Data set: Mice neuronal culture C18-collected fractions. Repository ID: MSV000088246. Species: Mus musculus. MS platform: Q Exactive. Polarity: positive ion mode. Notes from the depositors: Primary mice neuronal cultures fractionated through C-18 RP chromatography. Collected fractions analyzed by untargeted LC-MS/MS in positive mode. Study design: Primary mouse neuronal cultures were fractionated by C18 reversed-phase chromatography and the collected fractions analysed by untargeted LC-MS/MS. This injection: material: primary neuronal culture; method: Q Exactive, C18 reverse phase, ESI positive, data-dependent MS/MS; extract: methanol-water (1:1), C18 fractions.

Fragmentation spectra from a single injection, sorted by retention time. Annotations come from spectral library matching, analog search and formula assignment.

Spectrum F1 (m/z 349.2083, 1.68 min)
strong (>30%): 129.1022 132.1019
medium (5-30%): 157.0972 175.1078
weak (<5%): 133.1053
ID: The ion is C14H29N4O6+. Likely class: Carboxylic acids and derivatives. (p = 0.99).
Structure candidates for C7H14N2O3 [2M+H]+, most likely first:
CC(C)CC(NC(N)=O)C(=O)O 0.30
2-(carbamoylamino)-3-methylpentanoic acid, CCC(C)C(NC(N)=O)C(=O)O 0.13
something else 0.57
Peak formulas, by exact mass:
m/z 129.1022 C6H13N2O+
m/z 132.1019 C6H14NO2+
m/z 157.0972 C7H13N2O2+ loss of C7H16N2O4
m/z 175.1078 C7H15N2O3+ loss of C7H14N2O3

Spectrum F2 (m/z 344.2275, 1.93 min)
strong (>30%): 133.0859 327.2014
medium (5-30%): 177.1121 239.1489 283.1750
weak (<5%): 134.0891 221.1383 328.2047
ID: [M+NH4]+ of C14H30O8: heptaethylene glycol, OCCOCCOCCOCCOCCOCCOCCO. Likely class: Organooxygen compounds. (p = 0.99).
Structure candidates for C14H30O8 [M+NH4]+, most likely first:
heptaethylene glycol, OCCOCCOCCOCCOCCOCCOCCO 0.99
something else 0.01
Peak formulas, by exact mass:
m/z 133.0859 C6H13O3+ (piece *CCOCCOCCO)
m/z 177.1121 C8H17O4+ (piece *CCOCCOCCOCCO)
m/z 239.1489 C10H23O6+ (piece *OCCOCCOCCOCCOCCO)
m/z 283.1750 C12H27O7+ (piece *OCCOCCOCCOCCOCCOCCO)
m/z 327.2014 C14H31O8+ loss of NH3

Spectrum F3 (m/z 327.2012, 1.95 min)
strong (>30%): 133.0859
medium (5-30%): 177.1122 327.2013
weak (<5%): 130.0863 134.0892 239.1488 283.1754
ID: The ion is C14H31O8+. Likely class: Organooxygen compounds. (p = 1.00) May be an in-source fragment of F2.
Peak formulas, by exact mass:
m/z 133.0859 C6H13O3+ loss of C8H18O5
m/z 177.1122 C8H17O4+ loss of C6H14O4
m/z 283.1754 C12H27O7+ loss of C2H4O
m/z 327.2013 precursor

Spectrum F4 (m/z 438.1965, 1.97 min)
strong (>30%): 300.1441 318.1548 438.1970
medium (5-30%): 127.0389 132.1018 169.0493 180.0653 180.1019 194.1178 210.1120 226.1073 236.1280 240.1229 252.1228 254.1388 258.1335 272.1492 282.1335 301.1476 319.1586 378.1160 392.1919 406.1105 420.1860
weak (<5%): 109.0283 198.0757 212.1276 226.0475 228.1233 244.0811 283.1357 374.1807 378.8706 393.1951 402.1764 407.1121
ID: Tentative composition C18H32NO11+. (p = 0.57).
Peak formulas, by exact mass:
m/z 109.0283 C6H5O2+
m/z 127.0389 C6H7O3+
m/z 132.1018 C6H14NO2+
m/z 169.0493 C8H9O4+
m/z 180.0653 C9H10NO3+
m/z 180.1019 C10H14NO2+
m/z 194.1178 C11H16NO2+
m/z 198.0757 C9H12NO4+
m/z 210.1120 C11H16NO3+
m/z 212.1276 C11H18NO3+
m/z 226.1073 C11H16NO4+
m/z 228.1233 C11H18NO4+
m/z 236.1280 C13H18NO3+
m/z 240.1229 C12H18NO4+ loss of C6H14O7
m/z 244.0811 C10H14NO6+ loss of C8H18O5
m/z 254.1388 C13H20NO4+ loss of C5H12O7
m/z 258.1335 C12H20NO5+ loss of C6H12O6
m/z 272.1492 C13H22NO5+ loss of C5H10O6
m/z 300.1441 C14H22NO6+ loss of C4H10O5
m/z 318.1548 C14H24NO7+ loss of C4H8O4
m/z 374.1807 C17H28NO8+ loss of CH2O2 + H2O
m/z 378.1160 C15H22O11+•
m/z 392.1919 C17H30NO9+ loss of CH2O2
m/z 402.1764 C18H28NO9+ loss of 2 H2O
m/z 420.1860 C18H30NO10+ loss of H2O
m/z 438.1970 precursor

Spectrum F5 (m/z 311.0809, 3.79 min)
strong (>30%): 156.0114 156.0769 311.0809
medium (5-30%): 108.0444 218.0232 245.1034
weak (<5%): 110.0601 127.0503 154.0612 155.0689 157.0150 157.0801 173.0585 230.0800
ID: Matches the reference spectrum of Sulfadimethoxine. Formula C12H14N4O4S, ion [M+H]+, structure n1c(NS(=O)(=O)c2ccc(N)cc2)cc(OC)nc1OC. The isomer Sulfadoxine (COc1ncnc(NS(=O)(=O)c2ccc(N)cc2)c1OC) fits about as well. (Benzenoids > Benzene and substituted derivatives).
Peak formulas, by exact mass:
m/z 108.0444 C6H6NO+
m/z 110.0601 C6H8NO+
m/z 127.0503 C5H7N2O2+ loss of C7H8N2O2S
m/z 154.0612 C6H8N3O2+ loss of C6H7NO2S
m/z 156.0114 C6H6NO2S+ loss of C6H9N3O2
m/z 156.0769 C6H10N3O2+ loss of C6H5NO2S
m/z 218.0232 C6H8N3O4S+ loss of C6H7N
m/z 245.1034 C12H13N4O2+ loss of H2O2S
m/z 311.0809 precursor

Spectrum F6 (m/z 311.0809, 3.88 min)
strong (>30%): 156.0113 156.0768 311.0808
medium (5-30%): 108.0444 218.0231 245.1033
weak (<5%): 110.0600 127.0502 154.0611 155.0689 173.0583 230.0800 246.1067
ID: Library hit: Sulfadimethoxine; C12H14N4O4S; [M+H]+; COc1cc(NS(=O)(=O)c2ccc(N)cc2)nc(OC)n1. Alternative with the same formula: Sulfadoxine (COc1ncnc(NS(=O)(=O)c2ccc(N)cc2)c1OC). (Benzenoids / Benzene and substituted derivatives).
Peak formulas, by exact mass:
m/z 108.0444 C6H6NO+
m/z 156.0113 C6H6NO2S+ loss of C6H9N3O2
m/z 156.0768 C6H10N3O2+ loss of C6H5NO2S
m/z 218.0231 C6H8N3O4S+ loss of C6H7N
m/z 245.1033 C12H13N4O2+ loss of H2O2S
m/z 311.0808 precursor

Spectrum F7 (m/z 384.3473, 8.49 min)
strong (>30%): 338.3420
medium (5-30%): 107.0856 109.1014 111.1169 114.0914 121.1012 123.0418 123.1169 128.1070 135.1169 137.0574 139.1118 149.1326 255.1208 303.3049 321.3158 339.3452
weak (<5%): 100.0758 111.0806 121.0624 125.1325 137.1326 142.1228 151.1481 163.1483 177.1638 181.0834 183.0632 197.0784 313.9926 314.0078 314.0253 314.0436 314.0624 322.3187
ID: Likely formula C23H45NO3 ([M+H]+, ion C23H46NO3+). (p = 0.97).
Peak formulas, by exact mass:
m/z 100.0758 C5H10NO+
m/z 107.0856 C8H11+
m/z 109.1014 C8H13+
m/z 111.0806 C7H11O+
m/z 111.1169 C8H15+
m/z 114.0914 C6H12NO+
m/z 121.1012 C9H13+
m/z 123.1169 C9H15+
m/z 125.1325 C9H17+
m/z 128.1070 C7H14NO+
m/z 135.1169 C10H15+
m/z 139.1118 C9H15O+
m/z 142.1228 C8H16NO+
m/z 149.1326 C11H17+
m/z 177.1638 C13H21+
m/z 303.3049 C22H39+ loss of CH7NO3
m/z 321.3158 C22H41O+ loss of CH5NO2
m/z 338.3420 C22H44NO+ loss of CH2O2
